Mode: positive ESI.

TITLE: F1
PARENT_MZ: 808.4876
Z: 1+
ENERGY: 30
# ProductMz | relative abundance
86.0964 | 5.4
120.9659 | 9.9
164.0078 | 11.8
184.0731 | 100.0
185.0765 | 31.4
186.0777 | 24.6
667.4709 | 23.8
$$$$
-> Composition C45H72NNaO8P+; not identified further. Likely class: Glycerophospholipids. Another ion of the same compound would help confirm this. Confidence 0.98. It comes off at 7.8 min.
Peak assignments: 86.0964 = C5H12N+; 164.0078 = C2H8NNaO4P+; 667.4709 = C41H66NO4P+•

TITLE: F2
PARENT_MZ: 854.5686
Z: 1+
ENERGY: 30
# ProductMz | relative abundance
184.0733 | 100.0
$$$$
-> Lipid PC 42:10 (C50H80NO8P, [M+H]+); chains and positions are not fixed. Confidence 0.96. It comes off at 7.8 min.
Peak assignments: 184.0733 = C5H15NO4P+

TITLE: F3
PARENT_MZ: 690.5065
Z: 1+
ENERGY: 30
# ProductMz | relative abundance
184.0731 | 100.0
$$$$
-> PC 29:1, C37H72NO8P, [M+H]+; phosphatidylcholine by its class-specific fragments. It comes off at 7.8 min.
Peak assignments: 184.0731 = C5H15NO4P+

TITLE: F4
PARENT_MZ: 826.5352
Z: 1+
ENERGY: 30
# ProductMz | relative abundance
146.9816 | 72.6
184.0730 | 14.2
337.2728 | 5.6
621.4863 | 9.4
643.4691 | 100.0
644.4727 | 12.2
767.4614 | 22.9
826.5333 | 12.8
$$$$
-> C46H78NNaO8P+; most likely C46H78NO8P as [M+Na]+. No structure assigned. Likely class: Glycerophospholipids. Confidence 0.99. It comes off at 7.9 min.
Peak assignments: 146.9816 = C2H5NaO4P+; 337.2728 = C21H37O3+; 621.4863 = C41H65O4+; 767.4614 = C43H69NaO8P+ (loss of C3H9N); 826.5333 = C46H78NNaO8P+ (precursor)

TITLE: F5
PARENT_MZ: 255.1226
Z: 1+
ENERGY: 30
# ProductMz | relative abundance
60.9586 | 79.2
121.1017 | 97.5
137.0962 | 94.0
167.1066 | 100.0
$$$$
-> Composition C13H19O5+; not identified further. Confidence 0.91. It comes off at 7.9 min.
Peak assignments: 121.1017 = C9H13+; 137.0962 = C9H13O+; 167.1066 = C10H15O2+ (loss of C3H4O3)

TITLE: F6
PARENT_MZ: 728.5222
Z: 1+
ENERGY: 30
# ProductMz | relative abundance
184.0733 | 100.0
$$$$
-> Lipid PC 32:3 (C40H74NO8P, [M+H]+); chains and positions are not fixed. Confidence 0.97. It comes off at 7.9 min.
Peak assignments: 184.0733 = C5H15NO4P+

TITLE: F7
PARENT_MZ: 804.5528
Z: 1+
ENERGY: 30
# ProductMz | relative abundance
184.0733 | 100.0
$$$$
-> Lipid PC 38:7 (C46H78NO8P, [M+H]+); chains and positions are not fixed. Confidence 1.00. It comes off at 8.0 min.
Peak assignments: 184.0733 = C5H15NO4P+

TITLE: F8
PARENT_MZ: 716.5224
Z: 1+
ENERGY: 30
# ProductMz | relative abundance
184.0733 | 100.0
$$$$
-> C39H75NO8P+; most likely C39H74NO8P as [M+H]+. No structure assigned. Likely class: Glycerophospholipids. Confidence 0.97. It comes off at 8.1 min.
Peak assignments: 184.0733 = C5H15NO4P+

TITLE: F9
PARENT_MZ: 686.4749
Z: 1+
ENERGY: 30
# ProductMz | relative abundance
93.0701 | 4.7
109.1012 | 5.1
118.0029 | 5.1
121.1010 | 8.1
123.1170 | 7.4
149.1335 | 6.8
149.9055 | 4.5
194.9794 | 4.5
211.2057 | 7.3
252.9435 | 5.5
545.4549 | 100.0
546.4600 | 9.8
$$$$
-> Level 3: PE 32:3 | C37H68NO8P | [M+H]+. It comes off at 8.2 min.
Peak assignments: 93.0701 = C7H9+; 109.1012 = C8H13+; 121.1010 = C9H13+; 123.1170 = C9H15+; 211.2057 = C14H27O+; 545.4549 = C35H61O4+

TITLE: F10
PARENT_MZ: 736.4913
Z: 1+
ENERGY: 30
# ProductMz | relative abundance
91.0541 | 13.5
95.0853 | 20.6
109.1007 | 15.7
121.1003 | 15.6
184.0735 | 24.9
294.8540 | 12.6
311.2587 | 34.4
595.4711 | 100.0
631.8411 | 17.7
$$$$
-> Composition C41H71NO8P+; not identified further. Likely class: Glycerophospholipids. Confidence 1.00. It comes off at 8.2 min.
Peak assignments: 91.0541 = C7H7+; 95.0853 = C7H11+; 109.1007 = C8H13+; 121.1003 = C9H13+; 184.0735 = C5H15NO4P+; 595.4711 = C39H63O4+

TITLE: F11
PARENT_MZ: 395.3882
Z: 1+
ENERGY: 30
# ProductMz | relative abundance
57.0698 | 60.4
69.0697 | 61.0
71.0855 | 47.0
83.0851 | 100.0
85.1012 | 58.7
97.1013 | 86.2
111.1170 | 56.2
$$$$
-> Composition C26H51O2+; not identified further. Confidence 0.98. It comes off at 8.2 min.
Peak assignments: 57.0698 = C4H9+; 69.0697 = C5H9+; 71.0855 = C5H11+; 83.0851 = C6H11+; 85.1012 = C6H13+; 97.1013 = C7H13+; 111.1170 = C8H15+

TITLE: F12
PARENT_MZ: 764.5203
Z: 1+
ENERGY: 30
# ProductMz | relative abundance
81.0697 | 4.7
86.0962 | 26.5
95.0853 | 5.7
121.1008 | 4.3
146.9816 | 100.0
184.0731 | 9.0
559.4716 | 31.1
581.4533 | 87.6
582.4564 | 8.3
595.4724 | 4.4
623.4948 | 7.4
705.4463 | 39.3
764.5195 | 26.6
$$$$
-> Composition C41H76NNaO8P+; not identified further. Likely class: Glycerophospholipids. Confidence 0.97. It comes off at 8.3 min.
Peak assignments: 81.0697 = C6H9+; 86.0962 = C5H12N+; 95.0853 = C7H11+; 121.1008 = C9H13+; 146.9816 = C2H5NaO4P+; 559.4716 = C36H63O4+; 595.4724 = C39H63O4+; 705.4463 = C38H67NaO8P+ (loss of C3H9N); 764.5195 = C41H76NNaO8P+ (precursor)

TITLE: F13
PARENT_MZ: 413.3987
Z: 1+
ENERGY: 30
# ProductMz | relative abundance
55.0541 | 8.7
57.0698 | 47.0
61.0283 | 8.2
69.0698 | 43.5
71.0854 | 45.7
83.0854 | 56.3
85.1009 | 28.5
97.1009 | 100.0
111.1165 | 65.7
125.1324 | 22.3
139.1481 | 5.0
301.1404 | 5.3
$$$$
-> C26H53O3+; most likely C26H52O3 as [M+H]+. No structure assigned. Confidence 0.98. It comes off at 8.3 min.
Peak assignments: 55.0541 = C4H7+; 57.0698 = C4H9+; 61.0283 = C2H5O2+; 69.0698 = C5H9+; 71.0854 = C5H11+; 83.0854 = C6H11+; 85.1009 = C6H13+; 97.1009 = C7H13+; 111.1165 = C8H15+; 125.1324 = C9H17+; 139.1481 = C10H19+

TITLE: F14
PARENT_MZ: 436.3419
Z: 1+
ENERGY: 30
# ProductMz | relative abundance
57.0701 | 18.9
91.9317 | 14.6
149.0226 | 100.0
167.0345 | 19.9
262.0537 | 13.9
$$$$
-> Composition C26H46NO4+; not identified further. Confidence 0.95. It comes off at 8.3 min.
Possible structures for C26H42O4 [M+NH4]+ (probability): Dinonyl phthalate, CCCCCCCCCOC(=O)c1ccccc1C(=O)OCCCCCCCCC: 0.18; Octyl decyl phthalate, CCCCCCCCCCOC(=O)c1ccccc1C(=O)OCCCCCCCC: 0.07; 2-octadecoxycarbonylbenzoic acid, CCCCCCCCCCCCCCCCCCOC(=O)c1ccccc1C(=O)O: 0.06; bis(2-ethylheptyl) benzene-1,2-dicarboxylate, CCCCCC(CC)COC(=O)c1ccccc1C(=O)OCC(CC)CCCCC: 0.04; CCCCC(C)COC(=O)c1ccccc1C(=O)OCCC(C)CC(C)CCCC: 0.03; not listed: 0.62
Peak assignments: 57.0701 = C4H9+; 149.0226 = C8H5O3+; 167.0345 = C8H7O4+

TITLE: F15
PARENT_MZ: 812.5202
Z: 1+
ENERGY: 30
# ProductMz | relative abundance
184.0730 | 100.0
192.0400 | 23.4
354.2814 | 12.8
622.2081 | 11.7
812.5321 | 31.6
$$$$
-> Composition C45H76NNaO8P+; not identified further. Likely class: Glycerophospholipids. Another ion of the same compound would help confirm this. Confidence 0.98. It comes off at 8.3 min.
Peak assignments: 192.0400 = C4H12NNaO4P+

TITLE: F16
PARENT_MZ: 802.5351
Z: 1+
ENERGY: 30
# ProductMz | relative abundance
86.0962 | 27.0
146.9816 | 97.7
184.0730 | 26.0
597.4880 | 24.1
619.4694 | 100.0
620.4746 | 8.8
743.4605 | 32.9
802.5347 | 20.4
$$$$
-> C44H78NNaO8P+; most likely C44H78NO8P as [M+Na]+. No structure assigned. Likely class: Glycerophospholipids. Confidence 0.95. It comes off at 8.3 min.
Peak assignments: 86.0962 = C5H12N+; 146.9816 = C2H5NaO4P+; 597.4880 = C39H65O4+; 743.4605 = C41H69NaO8P+ (loss of C3H9N); 802.5347 = C44H78NNaO8P+ (precursor)

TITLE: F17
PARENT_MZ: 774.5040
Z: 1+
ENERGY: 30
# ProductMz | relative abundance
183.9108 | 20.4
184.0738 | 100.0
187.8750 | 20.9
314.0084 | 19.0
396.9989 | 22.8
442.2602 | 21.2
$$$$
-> Composition C42H74NNaO8P+; not identified further. Likely class: Glycerophospholipids. Another ion of the same compound would help confirm this. Confidence 0.98. It comes off at 8.4 min.
Peak assignments: 442.2602 = C25H40NaO3P+•

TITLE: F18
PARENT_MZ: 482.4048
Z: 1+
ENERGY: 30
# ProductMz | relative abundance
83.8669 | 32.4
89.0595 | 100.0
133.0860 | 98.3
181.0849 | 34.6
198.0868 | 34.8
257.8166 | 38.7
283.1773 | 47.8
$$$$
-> C25H56NO7+; most likely C25H52O7 as [M+NH4]+. No structure assigned. Likely class: Organooxygen compounds. Confidence 0.94. It comes off at 8.4 min.
Possible structures for C25H52O7 [M+NH4]+ (probability): CCCCCCCCCCCCCOCCOCCOCCOCCOCCOCCO: 0.30; CCCCCCCCCCCC(C)OCCOCCOCCOCCOCCOCCO (in silico): 0.04; CC(C)CCCCCCCCCCOCCOCCOCCOCCOCCOCCO: 0.03; not listed: 0.63
Peak assignments: 181.0849 = C10H13O3+

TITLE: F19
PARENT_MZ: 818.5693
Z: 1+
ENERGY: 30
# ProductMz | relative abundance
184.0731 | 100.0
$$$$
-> C47H81NO8P+; most likely C47H80NO8P as [M+H]+. No structure assigned. Likely class: Glycerophospholipids. Confidence 0.94. It comes off at 8.5 min.
Peak assignments: 184.0731 = C5H15NO4P+

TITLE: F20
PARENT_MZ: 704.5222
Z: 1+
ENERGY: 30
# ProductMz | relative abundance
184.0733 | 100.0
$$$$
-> C38H75NO8P+; most likely C38H74NO8P as [M+H]+. No structure assigned. Likely class: Glycerophospholipids. Confidence 0.96. It comes off at 8.5 min.
Peak assignments: 184.0733 = C5H15NO4P+

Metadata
Organism: Caenorhabditis elegans
Mass spectrometer: Thermo Orbitrap ID-X Tribrid
This injection: genotype: wild type; medium: NGM plates with OP50, 51 mM NaCl; material: whole worms (day 1 adults); time: day 1 adult; method: positive mode lipidomics, C18; chromatography: Reversed phase; Thermo Accucore Vanquish C18+ UHPLC (100 x 2.1mm, 1.5um)
Project: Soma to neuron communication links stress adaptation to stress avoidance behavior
